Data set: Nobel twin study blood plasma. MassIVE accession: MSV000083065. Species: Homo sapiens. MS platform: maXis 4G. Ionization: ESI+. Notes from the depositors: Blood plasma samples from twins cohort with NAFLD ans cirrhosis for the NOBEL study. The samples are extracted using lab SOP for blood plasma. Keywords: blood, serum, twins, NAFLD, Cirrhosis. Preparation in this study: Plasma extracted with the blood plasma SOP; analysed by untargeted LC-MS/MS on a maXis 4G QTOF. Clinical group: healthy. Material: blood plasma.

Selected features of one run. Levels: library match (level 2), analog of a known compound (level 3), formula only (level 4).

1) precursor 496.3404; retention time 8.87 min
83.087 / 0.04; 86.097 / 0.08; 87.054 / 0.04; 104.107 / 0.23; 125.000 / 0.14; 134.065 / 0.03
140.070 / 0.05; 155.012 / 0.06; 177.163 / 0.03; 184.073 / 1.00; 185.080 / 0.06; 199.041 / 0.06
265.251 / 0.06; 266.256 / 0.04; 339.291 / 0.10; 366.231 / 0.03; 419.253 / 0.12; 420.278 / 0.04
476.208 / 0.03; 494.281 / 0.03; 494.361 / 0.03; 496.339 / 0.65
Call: lysophosphatidylcholine; LPC 16:0; C24H50NO7P; [M+H]+.
Peak assignments: m/z 86.097 C5H12N+ | m/z 104.107 C5H14NO+ | m/z 125.000 C2H6O4P+ | m/z 140.070 C7H10NO2+ | m/z 496.339 C24H51NO7P+ (precursor)

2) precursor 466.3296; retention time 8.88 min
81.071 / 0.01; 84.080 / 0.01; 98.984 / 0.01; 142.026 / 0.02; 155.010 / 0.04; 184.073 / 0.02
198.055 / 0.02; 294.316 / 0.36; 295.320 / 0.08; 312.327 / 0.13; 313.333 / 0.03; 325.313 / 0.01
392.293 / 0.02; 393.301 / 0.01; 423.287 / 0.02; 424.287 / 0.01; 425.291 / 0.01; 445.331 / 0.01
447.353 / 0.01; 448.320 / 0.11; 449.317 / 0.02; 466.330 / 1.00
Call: Ion C23H49NO6P+, likely [M+H]+ of C23H48NO6P; structure open. Likely class: Glycerophospholipids. (p = 0.96).
Peak assignments: m/z 142.026 C2H9NO4P+ | m/z 155.010 C3H8O5P+ | m/z 294.316 C20H40N+ | m/z 312.327 C20H42NO+ | m/z 392.293 C20H43NO4P+ loss of C3H6O2 | m/z 423.287 C21H44O6P+ loss of C2H5N | m/z 448.320 C23H47NO5P+ loss of H2O | m/z 466.330 C23H49NO6P+ (precursor)
Candidates for C23H48NO6P [M+H]+, with the chance of each: 0.09 CCCCCCCCC=CCCCCCCCCNCCOP(=O)(O)OCC(O)CO (in silico) | 0.91 other

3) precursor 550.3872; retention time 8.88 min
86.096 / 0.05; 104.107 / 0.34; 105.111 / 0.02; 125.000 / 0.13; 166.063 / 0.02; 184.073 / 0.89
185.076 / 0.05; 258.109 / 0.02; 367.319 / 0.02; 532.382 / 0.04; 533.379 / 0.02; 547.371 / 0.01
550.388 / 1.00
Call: LPC 20:1, C28H56NO7P, [M+H]+; lysophosphatidylcholine by its class-specific fragments. Double-bond position and branching are not determined.
Peak assignments: m/z 86.096 C5H12N+ | m/z 104.107 C5H14NO+ | m/z 125.000 C2H6O4P+ | m/z 550.388 C28H57NO7P+ (precursor)

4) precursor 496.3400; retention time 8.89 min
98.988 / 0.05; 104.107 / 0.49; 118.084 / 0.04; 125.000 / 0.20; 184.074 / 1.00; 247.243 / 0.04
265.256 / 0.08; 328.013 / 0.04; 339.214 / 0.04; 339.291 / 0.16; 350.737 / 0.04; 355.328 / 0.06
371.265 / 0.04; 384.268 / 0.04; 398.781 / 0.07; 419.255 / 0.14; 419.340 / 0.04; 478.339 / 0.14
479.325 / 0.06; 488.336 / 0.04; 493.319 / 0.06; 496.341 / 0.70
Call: Ion formula C24H51NO7P+; adduct and structure open. Likely class: Glycerophospholipids. (p = 1.00).
Peak assignments: m/z 104.107 C5H14NO+ | m/z 125.000 C2H6O4P+ | m/z 247.243 C18H31+ | m/z 419.255 C21H40O6P+ loss of C3H11NO | m/z 496.341 C24H51NO7P+ (precursor)

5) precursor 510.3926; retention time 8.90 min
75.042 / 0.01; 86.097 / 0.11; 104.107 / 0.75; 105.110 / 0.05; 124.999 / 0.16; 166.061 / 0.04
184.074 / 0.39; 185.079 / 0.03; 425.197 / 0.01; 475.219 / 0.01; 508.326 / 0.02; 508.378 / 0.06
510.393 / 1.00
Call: [M+H]+ of LPC O-18:0, C26H56NO6P; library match, given at the level the spectrum supports. The spectrum gives chain length, not branching or attachment site. Compound class: ether lysophosphatidylcholine.
Peak assignments: m/z 86.097 C5H12N+ | m/z 104.107 C5H14NO+ | m/z 510.393 C26H57NO6P+ (precursor)

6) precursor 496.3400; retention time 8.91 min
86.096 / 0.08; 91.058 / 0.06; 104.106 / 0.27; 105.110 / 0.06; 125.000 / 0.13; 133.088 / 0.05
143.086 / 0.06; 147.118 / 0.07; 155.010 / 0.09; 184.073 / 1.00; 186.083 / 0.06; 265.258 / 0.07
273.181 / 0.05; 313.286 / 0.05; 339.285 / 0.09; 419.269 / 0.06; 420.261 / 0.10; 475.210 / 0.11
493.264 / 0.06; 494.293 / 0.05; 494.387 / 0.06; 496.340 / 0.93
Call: LPC 16:0, C24H50NO7P, [M+H]+; lysophosphatidylcholine by its class-specific fragments.
Peak assignments: m/z 86.096 C5H12N+ | m/z 104.106 C5H14NO+ | m/z 125.000 C2H6O4P+ | m/z 143.086 C11H11+ | m/z 147.118 C11H15+ | m/z 155.010 C3H8O5P+ | m/z 496.340 C24H51NO7P+ (precursor)

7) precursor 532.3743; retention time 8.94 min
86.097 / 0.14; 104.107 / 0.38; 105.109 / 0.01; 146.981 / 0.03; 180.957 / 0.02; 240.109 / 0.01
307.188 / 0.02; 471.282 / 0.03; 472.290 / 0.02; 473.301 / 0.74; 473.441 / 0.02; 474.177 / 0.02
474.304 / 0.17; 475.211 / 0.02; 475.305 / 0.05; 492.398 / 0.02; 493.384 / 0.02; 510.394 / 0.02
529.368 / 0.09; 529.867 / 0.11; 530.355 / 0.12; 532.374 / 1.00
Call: Ion C26H56NNaO6P+, likely [M+Na]+ of C26H56NO6P; structure open. Likely class: Glycerophospholipids. (p = 0.95).
Peak assignments: m/z 86.097 C5H12N+ | m/z 104.107 C5H14NO+ | m/z 146.981 C2H5NaO4P+ | m/z 473.301 C23H47NaO6P+ loss of C3H9N | m/z 532.374 C26H56NNaO6P+ (precursor)
Candidates for C26H56NO6P [M+Na]+, with the chance of each: 0.07 CCCCCCCCCCCCCCCCCOCC(COP(=O)([O-])OCC[N+](C)(C)C)OC | 0.04 1-O-Hexadecyl-2-O-ethyl-glycero-3-phosphocholine, CCCCCCCCCCCCCCCCOCC(COP(=O)([O-])OCC[N+](C)(C)C)OCC | 0.89 other

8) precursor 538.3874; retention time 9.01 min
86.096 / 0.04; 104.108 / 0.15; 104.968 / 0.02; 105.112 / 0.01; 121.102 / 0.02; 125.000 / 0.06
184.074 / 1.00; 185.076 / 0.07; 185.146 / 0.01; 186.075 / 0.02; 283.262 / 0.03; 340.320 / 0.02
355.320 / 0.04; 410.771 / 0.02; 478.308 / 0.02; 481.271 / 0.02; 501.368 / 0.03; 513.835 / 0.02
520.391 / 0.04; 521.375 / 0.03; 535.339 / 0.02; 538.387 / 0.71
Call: LPC 19:0, C27H56NO7P, [M+H]+; lysophosphatidylcholine by its class-specific fragments.
Peak assignments: m/z 104.108 C5H14NO+ | m/z 125.000 C2H6O4P+ | m/z 538.387 C27H57NO7P+ (precursor)

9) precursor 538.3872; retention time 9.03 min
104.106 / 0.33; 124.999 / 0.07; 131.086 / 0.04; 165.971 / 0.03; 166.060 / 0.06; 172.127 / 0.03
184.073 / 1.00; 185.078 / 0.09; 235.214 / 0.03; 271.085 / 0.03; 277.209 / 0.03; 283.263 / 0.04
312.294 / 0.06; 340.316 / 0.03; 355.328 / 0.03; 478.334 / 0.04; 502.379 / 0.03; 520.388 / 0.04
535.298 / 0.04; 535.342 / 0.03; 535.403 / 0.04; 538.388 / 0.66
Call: LPC 19:0, C27H56NO7P, [M+H]+; lysophosphatidylcholine by its class-specific fragments.
Peak assignments: m/z 131.086 C10H11+ | m/z 538.388 C27H57NO7P+ (precursor)

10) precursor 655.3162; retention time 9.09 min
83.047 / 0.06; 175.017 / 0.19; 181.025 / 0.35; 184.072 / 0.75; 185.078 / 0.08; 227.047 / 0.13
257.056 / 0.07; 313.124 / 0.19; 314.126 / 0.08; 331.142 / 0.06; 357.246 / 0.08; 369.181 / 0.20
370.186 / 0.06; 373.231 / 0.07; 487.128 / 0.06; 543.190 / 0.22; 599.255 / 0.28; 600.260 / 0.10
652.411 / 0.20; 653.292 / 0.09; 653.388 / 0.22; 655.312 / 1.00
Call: Formula only (level 4): C35H39FN8O4, [M+H]+.
Peak assignments: m/z 181.025 C7H5N2O4+ | m/z 257.056 C13H9N2O4+ | m/z 313.124 C19H18FO3+ | m/z 487.128 C23H16FN8O4+ | m/z 543.190 C27H24FN8O4+ | m/z 599.255 C31H32FN8O4+ loss of C4H8 | m/z 655.312 C35H40FN8O4+ (precursor)

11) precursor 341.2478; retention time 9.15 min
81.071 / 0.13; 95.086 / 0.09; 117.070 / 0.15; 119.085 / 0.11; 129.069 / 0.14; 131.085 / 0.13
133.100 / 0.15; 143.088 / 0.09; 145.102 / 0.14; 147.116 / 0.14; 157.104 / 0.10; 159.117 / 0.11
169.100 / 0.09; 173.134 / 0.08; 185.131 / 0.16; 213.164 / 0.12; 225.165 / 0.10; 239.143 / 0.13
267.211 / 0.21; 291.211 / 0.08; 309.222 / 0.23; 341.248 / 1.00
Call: Ion formula C23H33O2+; adduct and structure open. (p = 0.97).
Peak assignments: m/z 95.086 C7H11+ | m/z 117.070 C9H9+ | m/z 119.085 C9H11+ | m/z 129.069 C10H9+ | m/z 131.085 C10H11+ | m/z 133.100 C10H13+ | m/z 145.102 C11H13+ | m/z 147.116 C11H15+ | m/z 159.117 C12H15+ | m/z 213.164 C16H21+ | m/z 239.143 C17H19O+ | m/z 267.211 C20H27+ loss of C3H6O2 | m/z 291.211 C22H27+ loss of CH6O2 | m/z 309.222 C22H29O+ loss of CH4O | m/z 341.248 C23H33O2+ (precursor)

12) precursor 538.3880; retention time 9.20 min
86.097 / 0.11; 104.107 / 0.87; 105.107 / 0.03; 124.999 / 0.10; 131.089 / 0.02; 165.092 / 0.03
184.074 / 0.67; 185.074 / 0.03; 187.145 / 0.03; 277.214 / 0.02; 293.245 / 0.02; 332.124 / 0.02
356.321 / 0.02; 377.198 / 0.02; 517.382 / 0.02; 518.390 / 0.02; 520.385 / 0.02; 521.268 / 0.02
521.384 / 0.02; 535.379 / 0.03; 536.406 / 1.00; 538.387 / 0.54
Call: Fragments are those of a lysophosphatidylcholine. Mass fits LPC 19:0, C27H56NO7P, as [M+H]+.
Peak assignments: m/z 86.097 C5H12N+ | m/z 104.107 C5H14NO+ | m/z 124.999 C2H6O4P+ | m/z 538.387 C27H57NO7P+ (precursor)
